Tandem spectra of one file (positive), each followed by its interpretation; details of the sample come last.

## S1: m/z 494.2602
tall (over 33%): 234.1088 [C8H16N3O5+]; 389.2173 [C20H29N4O4+ (loss of C3H7NO3)]; 494.2596 [C23H36N5O7+ precursor]
medium (8 to 33%): 86.0967 [C5H12N+]; 101.0700 [C4H9N2O+]; 120.0805 [C8H10N+]; 216.0975 [C8H14N3O4+]; 217.0821 [C8H13N2O5+]; 233.1638 [C14H21N2O+]; 261.1590 [C15H21N2O2+]; 324.1386; 390.2271; 453.1815; 476.2477 [C23H34N5O6+ (loss of H2O)]
short (up to 8%): 191.0856 [C15H11+]; 199.0705 [C8H11N2O4+]; 347.1945; 491.8950
Call: C23H36N5O7+; most likely C23H35N5O7 as [M+H]+. No structure assigned. RT = 2.1 min

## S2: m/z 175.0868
tall (over 33%): 147.0918 [C9H11N2+ (loss of CO)]; 175.0865 [C10H11N2O+ precursor]
medium (8 to 33%): 81.0445 [C4H5N2+ (loss of C6H6O)]; 118.0653 [C8H8N+ (loss of C2H3NO)]; 132.0478; 132.0803 [C9H10N+ (loss of HNCO)]
short (up to 8%): 92.0587; 120.0820 [C8H10N+ (loss of C2HNO)]; 128.0530; 130.0640 [C9H8N+ (loss of CH3NO)]; 131.0482 [C9H7O+ (loss of CH4N2)]; 131.0878; 145.0740; 146.0591 [C9H8NO+ (loss of CH3N)]; 148.0962; 156.0678; 157.0786; 158.0575
Call: Ion formula C10H11N2O+; adduct and structure open. RT = 2.0 min

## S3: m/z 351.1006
tall (over 33%): 160.0421 [C6H10NO2S+ (loss of C10H9NO3)]; 351.1006 [C16H19N2O5S+ precursor]
medium (8 to 33%): 114.0373 [C5H8NS+]; 136.0765 [C8H10NO+]; 147.0922 [C9H11N2+]; 162.0379; 175.0876 [C10H11N2O+ (loss of C6H8O4S)]; 219.0772 [C11H11N2O3+ (loss of C5H8O2S)]; 223.1063 [C11H15N2O3+ (loss of C5H4O2S)]; 227.1203; 279.1187 [C14H19N2O2S+ (loss of C2O3)]; 290.0790; 305.0990; 307.1127 [C15H19N2O3S+ (loss of CO2)]; 333.0887 [C16H17N2O4S+ (loss of H2O)]
short (up to 8%): 106.0623; 161.0457; 308.1104
Call: C16H19N2O5S+; most likely C16H18N2O5S as [M+H]+. No structure assigned. RT = 1.8 min.
Structure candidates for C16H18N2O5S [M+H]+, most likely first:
CC1(C)SC2C(NC(=O)C(O)c3ccccc3)C(=O)N2C1C(=O)O 0.10
not listed 0.90

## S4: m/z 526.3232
tall (over 33%): 217.1190 [C9H17N2O4+]; 314.1711 [C14H24N3O5+]; 526.3218 [C25H44N5O7+ precursor]
medium (8 to 33%): 195.1481 [C11H19N2O+]; 213.1243 [C10H17N2O3+]; 315.1747; 393.1549
short (up to 8%): 116.0702; 126.0579; 167.1551 [C10H19N2+]; 183.1504 [C10H19N2O+]; 216.0878; 218.1195; 240.0891; 282.2137; 299.1379; 300.1118; 427.2464
Call: C25H44N5O7+; most likely C25H43N5O7 as [M+H]+. No structure assigned. RT = 2.3 min.
Structure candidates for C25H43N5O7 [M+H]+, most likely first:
CCC(C)C(NC(=O)C(N)C(C)C)C(=O)N1CCCC1C(=O)N1CCCC1C(=O)NC(C(=O)O)C(C)O (in silico) 0.10
CC(C)CC(NC(=O)C(N)C(C)C)C(=O)N1CCCC1C(=O)N1CCCC1C(=O)NC(C(=O)O)C(C)O (in silico) 0.07
not listed 0.83

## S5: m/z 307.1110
tall (over 33%): 307.1111 [C15H19N2O3S+ precursor]
medium (8 to 33%): 106.0646 [C7H8N+]; 147.0918 [C9H11N2+ (loss of C6H8O3S)]; 175.0862 [C10H11N2O+ (loss of C5H8O2S)]; 189.0682 [C7H13N2O2S+ (loss of C8H6O)]; 279.1174 [C14H19N2O2S+ (loss of CO)]
short (up to 8%): 87.0241; 114.0401; 121.0106 [C7H5S+ (loss of C8H14N2O3)]; 128.0537 [C6H10NS+ (loss of C9H9NO3)]; 133.0351; 160.0430 [C6H10NO2S+ (loss of C9H9NO)]; 164.0540 [C9H10NS+ (loss of C6H9NO3)]; 174.0566; 176.0904; 201.0687 [C8H13N2O2S+ (loss of C7H6O)]; 204.0803 [C15H10N+ (loss of H9NO3S)]; 290.0829 [C15H16NO3S+ (loss of NH3)]
Call: Ion formula C15H19N2O3S+; adduct and structure open. May be an in-source fragment. RT = 2.1 min

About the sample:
Organism or sample type: Mus musculus
Instrument: maXis
Preparation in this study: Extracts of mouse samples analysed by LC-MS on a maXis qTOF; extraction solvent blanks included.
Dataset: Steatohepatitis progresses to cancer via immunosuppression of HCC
Tags: HCC, NAFLD, NASH
Repository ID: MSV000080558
